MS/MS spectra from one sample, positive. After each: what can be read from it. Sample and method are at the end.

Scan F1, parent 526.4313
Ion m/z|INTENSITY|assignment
89.0595|1.00|
133.0857|0.95|
327.2017|0.27|
177.1127|0.20|
283.1746|0.07|C12H27O7+
64.9950|0.06|
106.0568|0.06|
-> C27H60NO8+; most likely C27H56O8 as [M+NH4]+. No structure assigned. Confidence 0.98. It comes off at 1302 s. Energy setting: 30.
Structure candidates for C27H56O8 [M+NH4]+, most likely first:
  CCCCCCCCCCCCCOCCOCCOCCOCCOCCOCCOCCO: 19%
  CCCCCCCCCCCC(C)OCCOCCOCCOCCOCCOCCOCCO (in silico): 10%
  none of these: 71%

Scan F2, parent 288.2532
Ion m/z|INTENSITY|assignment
106.0860|1.00|C4H12NO2+
88.0754|0.45|C4H10NO+
227.1999|0.21|C14H27O2+
288.2521|0.10|precursor
56.8930|0.06|
-> Lauryl diethanolamide, CCCCCCCCCCCC(=O)N(CCO)CCO or a close isomer (C16H33NO3, [M+H]+). Confidence 0.99. It comes off at 1302 s. Energy setting: 30.
Structure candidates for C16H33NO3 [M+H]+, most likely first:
  Lauryl diethanolamide, CCCCCCCCCCCC(=O)N(CCO)CCO: 16%
  none of these: 84%

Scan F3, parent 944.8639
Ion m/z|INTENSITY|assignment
631.5642|1.00|C41H75O4+
617.5547|0.21|
135.1169|0.16|C10H15+
645.5822|0.14|C42H77O4+
109.1014|0.14|C8H13+
111.1170|0.13|C8H15+
149.1149|0.12|
497.0329|0.12|
-> C60H114NO6+; most likely C60H110O6 as [M+NH4]+. No structure assigned. Class: Glycerolipids. Confidence 0.95. It comes off at 1302 s. Energy setting: 30.

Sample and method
Species: Caenorhabditis elegans
Instrument: Thermo Orbitrap ID-X Tribrid
Sample metadata: time: day 1 adult; material: whole worms (day 1 adults); genotype: wild type; medium: NGM plates with OP50, 51 mM NaCl; method: positive mode lipidomics, C18; sample source: C.Elegans tissue
Study: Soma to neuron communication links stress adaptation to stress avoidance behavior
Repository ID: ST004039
